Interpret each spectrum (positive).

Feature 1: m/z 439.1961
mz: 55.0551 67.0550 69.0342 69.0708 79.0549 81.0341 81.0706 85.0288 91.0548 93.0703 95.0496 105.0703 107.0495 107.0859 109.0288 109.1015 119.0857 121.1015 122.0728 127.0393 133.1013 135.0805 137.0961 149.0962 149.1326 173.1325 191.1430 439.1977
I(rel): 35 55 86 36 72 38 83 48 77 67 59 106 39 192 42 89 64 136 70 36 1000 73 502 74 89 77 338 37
label: - [C5H7+] [C4H5O+] - [C6H7+] - [C6H9+] [C4H5O2+] [C7H7+] [C7H9+] [C6H7O+] [C8H9+] - [C8H11+] [C6H5O2+] [C8H13+] [C9H11+] [C9H13+] - - [C10H13+] [C9H11O+] [C9H13O+] [C10H13O+] [C11H17+] [C13H17+] [C13H19O+] [C22H31O9+ (precursor)]
Composition C22H31O9+; not identified further. Estimated probability 0.94. CE 27.5.

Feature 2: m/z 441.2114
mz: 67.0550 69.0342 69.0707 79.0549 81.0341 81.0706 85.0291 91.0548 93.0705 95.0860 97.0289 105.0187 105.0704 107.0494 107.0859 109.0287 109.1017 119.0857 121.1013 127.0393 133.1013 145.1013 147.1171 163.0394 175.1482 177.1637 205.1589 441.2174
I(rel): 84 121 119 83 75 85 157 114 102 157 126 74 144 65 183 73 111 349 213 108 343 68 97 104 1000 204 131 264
label: [C5H7+] [C4H5O+] [C5H9+] [C6H7+] [C5H5O+] [C6H9+] [C4H5O2+] [C7H7+] [C7H9+] [C7H11+] [C5H5O2+] [C3H5O4+] [C8H9+] [C7H7O+] [C8H11+] [C6H5O2+] [C8H13+] [C9H11+] [C9H13+] [C6H7O3+] [C10H13+] [C11H13+] [C11H15+] [C9H7O3+] [C13H19+] [C13H21+] [C14H21O+] [C22H33O9+ (precursor)]
Composition C22H33O9+; not identified further. Estimated probability 0.97. CE 27.5.

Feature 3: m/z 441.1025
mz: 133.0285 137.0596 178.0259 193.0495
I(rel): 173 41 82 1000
label: [C8H5O2+] [C8H9O2+] - [C10H9O4+]
Ion C19H21O12+, likely [M+H]+ of C19H20O12; structure open. Estimated probability 0.97. CE 27.5.

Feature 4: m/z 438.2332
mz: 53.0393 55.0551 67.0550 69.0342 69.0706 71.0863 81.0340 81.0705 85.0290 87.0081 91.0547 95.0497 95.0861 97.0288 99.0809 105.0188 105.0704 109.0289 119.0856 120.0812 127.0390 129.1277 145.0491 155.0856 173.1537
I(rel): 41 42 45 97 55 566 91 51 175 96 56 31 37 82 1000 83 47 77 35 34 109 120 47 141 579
label: [C4H5+] [C4H7+] [C5H7+] [C4H5O+] [C5H9+] [C5H11+] [C5H5O+] [C6H9+] [C4H5O2+] [C3H3O3+] [C7H7+] - - [C5H5O2+] [C6H11O+] [C3H5O4+] [C8H9+] [C6H5O2+] - - [C6H7O3+] [C8H17O+] [C6H9O4+] [C12H11+] [C10H21O2+]
Ion C19H36NO10+, likely [M+NH4]+ of C19H32O10; structure open. Estimated probability 0.96. CE 27.5.

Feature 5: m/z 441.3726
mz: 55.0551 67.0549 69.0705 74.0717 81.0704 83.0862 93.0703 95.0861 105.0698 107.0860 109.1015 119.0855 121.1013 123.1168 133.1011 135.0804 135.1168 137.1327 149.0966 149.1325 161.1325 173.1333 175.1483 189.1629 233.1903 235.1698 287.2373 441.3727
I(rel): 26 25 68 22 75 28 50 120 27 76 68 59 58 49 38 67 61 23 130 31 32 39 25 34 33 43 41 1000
label: [C4H7+] [C5H7+] [C5H9+] - [C6H9+] [C6H11+] [C7H9+] [C7H11+] [C8H9+] [C8H11+] [C8H13+] [C9H11+] [C9H13+] [C9H15+] [C10H13+] [C9H11O+] [C10H15+] [C10H17+] [C10H13O+] [C11H17+] [C12H17+] [C13H17+] [C13H19+] - [C16H25O+] [C15H23O2+] [C20H31O+] [C30H49O2+ (precursor)]
Ion C30H49O2+, likely [M+H]+ of C30H48O2; structure open. Class: Prenol lipids. Estimated probability 0.78. CE 27.5.
Structure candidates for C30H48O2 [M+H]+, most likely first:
  allobetulone, CC1(C)CCC23CCC4(C)C(CCC5C6(C)CCC(=O)C(C)(C)C6CCC54C)C2C1OC3: 0.08
  Canophyllal, CC1C(=O)CCC2C1(C)CCC1C2(C)CCC2(C)C3CC(C)(C)CCC3(C=O)CCC12C: 0.06
  not listed: 0.86

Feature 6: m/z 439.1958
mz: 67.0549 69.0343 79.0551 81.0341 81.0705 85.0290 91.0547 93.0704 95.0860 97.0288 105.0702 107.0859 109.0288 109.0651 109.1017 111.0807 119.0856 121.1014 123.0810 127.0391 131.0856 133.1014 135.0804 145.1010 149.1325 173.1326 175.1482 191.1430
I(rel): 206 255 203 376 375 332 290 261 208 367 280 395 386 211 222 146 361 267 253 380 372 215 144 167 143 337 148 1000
label: [C5H7+] [C4H5O+] [C6H7+] [C5H5O+] [C6H9+] [C4H5O2+] [C7H7+] [C7H9+] [C7H11+] [C5H5O2+] [C8H9+] [C8H11+] [C6H5O2+] [C7H9O+] [C8H13+] [C7H11O+] [C9H11+] [C9H13+] [C8H11O+] [C6H7O3+] [C10H11+] [C10H13+] [C9H11O+] [C11H13+] [C11H17+] [C13H17+] [C13H19+] [C13H19O+]
Composition C22H31O9+; not identified further. Estimated probability 0.98. CE 27.5.

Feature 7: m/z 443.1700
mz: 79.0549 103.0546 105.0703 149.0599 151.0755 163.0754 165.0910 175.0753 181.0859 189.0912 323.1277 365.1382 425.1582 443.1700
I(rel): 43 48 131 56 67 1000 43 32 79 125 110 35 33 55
label: [C6H7+] [C8H7+] [C8H9+] [C9H9O2+] [C9H11O2+] [C10H11O2+] [C10H13O2+] - [C10H13O3+] [C12H13O2+] [C20H19O4+] - - [C24H27O8+ (precursor)]
Composition C24H27O8+; not identified further. Estimated probability 0.97. CE 27.5.

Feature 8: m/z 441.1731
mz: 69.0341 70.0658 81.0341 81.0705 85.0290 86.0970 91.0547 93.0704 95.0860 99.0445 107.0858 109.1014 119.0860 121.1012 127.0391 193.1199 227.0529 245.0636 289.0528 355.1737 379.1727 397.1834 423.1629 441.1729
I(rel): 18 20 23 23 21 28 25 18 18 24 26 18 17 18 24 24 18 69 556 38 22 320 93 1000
label: - - [C5H5O+] [C6H9+] - - [C7H7+] - - [C5H7O2+] [C8H11+] - - - [C6H7O3+] [C10H18NaO2+] - [C8H14NaO7+] [C9H14NaO9+] [C16H28NaO7+] - [C18H30NaO8+] [C19H28NaO9+] [C19H30NaO10+ (precursor)]
Ion C19H30NaO10+, likely [M+Na]+ of C19H30O10; structure open. Estimated probability 0.94. CE 27.5.
Structure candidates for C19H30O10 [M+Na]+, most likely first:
  CC(C)C1=CC(OC2OC(COC(=O)CC(=O)O)C(O)C(O)C2O)C(C)(O)CC1: 0.17
  C=CC(C)(O)CCC=C(C)COC1OC(COC(=O)CC(=O)O)C(O)C(O)C1O (in silico): 0.05
  not listed: 0.78

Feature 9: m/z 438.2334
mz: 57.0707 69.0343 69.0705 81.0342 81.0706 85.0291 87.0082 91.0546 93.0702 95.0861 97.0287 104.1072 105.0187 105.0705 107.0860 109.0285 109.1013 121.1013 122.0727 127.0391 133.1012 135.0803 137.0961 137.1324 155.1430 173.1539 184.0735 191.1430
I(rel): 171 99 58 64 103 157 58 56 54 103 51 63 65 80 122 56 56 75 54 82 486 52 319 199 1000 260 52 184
label: [C4H9+] [C4H5O+] [C5H9+] [C5H5O+] [C6H9+] [C4H5O2+] [C3H3O3+] [C7H7+] [C7H9+] [C7H11+] [C5H5O2+] - [C3H5O4+] [C8H9+] [C8H11+] [C6H5O2+] [C8H13+] [C9H13+] - [C6H7O3+] [C10H13+] [C9H11O+] [C9H13O+] [C10H17+] [C10H19O+] [C10H21O2+] - [C13H19O+]
Ion C19H36NO10+, likely [M+NH4]+ of C19H32O10; structure open. Estimated probability 0.93. CE 27.5.

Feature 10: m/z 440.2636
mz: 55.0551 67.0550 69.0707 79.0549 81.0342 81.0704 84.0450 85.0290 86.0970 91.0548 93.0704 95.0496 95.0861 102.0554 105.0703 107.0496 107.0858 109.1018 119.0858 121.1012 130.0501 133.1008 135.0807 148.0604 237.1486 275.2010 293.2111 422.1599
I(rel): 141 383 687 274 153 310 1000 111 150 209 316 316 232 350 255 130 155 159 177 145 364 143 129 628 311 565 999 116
label: [C4H7+] [C5H7+] [C5H9+] [C6H7+] [C5H5O+] [C6H9+] [C4H6NO+] [C4H5O2+] [C5H12N+] [C7H7+] [C7H9+] [C6H7O+] [C7H11+] [C4H8NO2+] [C8H9+] [C7H7O+] [C8H11+] [C8H13+] [C9H11+] [C9H13+] [C5H8NO3+] [C10H13+] [C9H11O+] [C5H10NO4+] [C14H21O3+] [C18H27O2+] [C18H29O3+] -
Composition C23H38NO7+; not identified further. Estimated probability 0.98. CE 27.5.

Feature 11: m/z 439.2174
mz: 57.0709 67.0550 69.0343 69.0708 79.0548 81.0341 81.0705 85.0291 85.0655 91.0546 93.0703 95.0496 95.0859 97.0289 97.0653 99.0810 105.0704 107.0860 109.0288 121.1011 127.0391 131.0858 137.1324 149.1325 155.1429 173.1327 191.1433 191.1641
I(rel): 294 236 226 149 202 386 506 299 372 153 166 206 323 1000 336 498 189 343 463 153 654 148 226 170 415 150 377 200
label: [C4H9+] [C5H7+] [C4H5O+] [C5H9+] [C6H7+] [C5H5O+] [C6H9+] [C4H5O2+] [C5H9O+] [C7H7+] [C7H9+] [C6H7O+] [C7H11+] [C5H5O2+] [C6H9O+] [C6H11O+] [C8H9+] [C8H11+] [C6H5O2+] [C9H13+] [C6H7O3+] [C10H11+] [C10H17+] [C11H17+] [C10H19O+] [C13H17+] [C13H19O+] [C10H23O3+]
Ion C19H35O11+, likely [M+H]+ of C19H34O11; structure open. Estimated probability 0.93. CE 27.5.

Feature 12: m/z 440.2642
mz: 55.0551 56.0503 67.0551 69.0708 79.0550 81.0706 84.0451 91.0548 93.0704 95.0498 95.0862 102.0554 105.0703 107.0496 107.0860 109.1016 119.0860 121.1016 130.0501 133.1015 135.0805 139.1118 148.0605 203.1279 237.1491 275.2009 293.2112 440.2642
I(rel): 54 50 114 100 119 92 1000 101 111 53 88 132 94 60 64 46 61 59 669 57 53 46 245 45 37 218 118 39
label: [C4H7+] [C3H6N+] [C5H7+] [C5H9+] [C6H7+] [C6H9+] [C4H6NO+] [C7H7+] [C7H9+] [C6H7O+] [C7H11+] [C4H8NO2+] [C8H9+] [C7H7O+] [C8H11+] [C8H13+] [C9H11+] [C9H13+] [C5H8NO3+] [C10H13+] [C9H11O+] [C9H15O+] [C5H10NO4+] [C10H19O4+] - [C18H27O2+] [C18H29O3+] [C23H38NO7+ (precursor)]
Composition C23H38NO7+; not identified further. Estimated probability 0.98. CE 27.5.

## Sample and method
Source given for the study: Morus alba
Mass spectrometer: Q Exactive
Title: Reference metabolome of Morus alba, several tissues, redundant spectra removed
